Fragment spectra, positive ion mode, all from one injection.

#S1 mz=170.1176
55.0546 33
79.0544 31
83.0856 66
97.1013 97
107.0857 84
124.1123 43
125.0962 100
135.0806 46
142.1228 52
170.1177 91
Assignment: The ion is C9H16NO2+. (p = 1.00). RT 14.2 min. Energy setting: 30.
Peak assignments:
m/z 170.1177 C9H16NO2+ precursor
m/z 142.1228 C8H16NO+ (CO lost)
m/z 135.0806 C9H11O+ (H2O + NH3 lost)
m/z 125.0962 C8H13O+ (CH3NO lost)
m/z 124.1123 C8H14N+ (CH2O2 lost)
m/z 107.0857 C8H11+ (CH5NO2 lost)
m/z 97.1013 C7H13+ (C2H3NO2 lost)
m/z 83.0856 C6H11+ (C3H5NO2 lost)
m/z 79.0544 C6H7+ (C3H9NO2 lost)
m/z 55.0546 C4H7+ (C5H9NO2 lost)

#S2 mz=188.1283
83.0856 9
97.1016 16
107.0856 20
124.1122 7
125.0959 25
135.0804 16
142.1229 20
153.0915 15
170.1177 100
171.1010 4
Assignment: Ion C9H18NO3+, likely [M+H]+ of C9H17NO3; structure open. Class: Fatty Acyls. (p = 0.98). RT 14.2 min. Energy setting: 30.
Structure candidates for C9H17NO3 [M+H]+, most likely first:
9-amino-9-oxononanoic acid, NC(=O)CCCCCCCC(=O)O: 0.32
8-amino-7-oxononanoic acid, CC(N)C(=O)CCCCCC(=O)O: 0.07
8-amino-2-methyl-8-oxooctanoic acid, CC(CCCCCC(N)=O)C(=O)O: 0.05
none of these: 0.56
Peak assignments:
m/z 170.1177 C9H16NO2+ (H2O lost)
m/z 153.0915 C9H13O2+ (H2O + NH3 lost)
m/z 142.1229 C8H16NO+ (CH2O2 lost)
m/z 135.0804 C9H11O+ (2 H2O + NH3 lost)
m/z 125.0959 C8H13O+ (CH5NO2 lost)
m/z 124.1122 C8H14N+ (CH2O2 + H2O lost)
m/z 107.0856 C8H11+ (CH7NO3 lost)
m/z 97.1016 C7H13+ (C2H5NO3 lost)
m/z 83.0856 C6H11+ (C3H7NO3 lost)

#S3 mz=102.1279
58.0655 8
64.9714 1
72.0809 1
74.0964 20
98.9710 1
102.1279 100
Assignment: Ion C6H16N+, likely [M+H]+ of C6H15N; structure open. Class: Organonitrogen compounds. (p = 0.91). RT 14.2 min. Energy setting: 30.
Structure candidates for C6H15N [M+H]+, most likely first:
Triethylamine, CCN(CC)CC: 0.45
none of these: 0.55
Peak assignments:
m/z 102.1279 C6H16N+ precursor
m/z 74.0964 C4H12N+ (C2H4 lost)
m/z 72.0809 C4H10N+ (C2H6 lost)
m/z 58.0655 C3H8N+ (C3H8 lost)

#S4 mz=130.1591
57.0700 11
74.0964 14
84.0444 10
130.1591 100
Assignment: The ion is C8H20N+. Class: Organonitrogen compounds. (p = 1.00). RT 14.2 min. Energy setting: 30.
Peak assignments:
m/z 130.1591 C8H20N+ precursor
m/z 74.0964 C4H12N+ (C4H8 lost)
m/z 57.0700 C4H9+ (C4H11N lost)

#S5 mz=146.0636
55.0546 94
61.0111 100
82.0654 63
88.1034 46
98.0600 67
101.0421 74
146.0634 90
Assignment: The ion is C6H12NOS+. (p = 1.00). RT 14.2 min. Energy setting: 30.
Peak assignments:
m/z 146.0634 C6H12NOS+ precursor
m/z 101.0421 C5H9S+ (CH3NO lost)
m/z 98.0600 C5H8NO+ (CH4S lost)
m/z 82.0654 C5H8N+ (CH4OS lost)
m/z 61.0111 C2H5S+ (C4H7NO lost)
m/z 55.0546 C4H7+ (C2H5NOS lost)

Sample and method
Species: Arabidopsis thaliana
Instrument: Thermo Q Exactive HF hybrid Orbitrap
Sample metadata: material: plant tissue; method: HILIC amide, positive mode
Study: Arabidopsis Nit1 knockout metabolomics
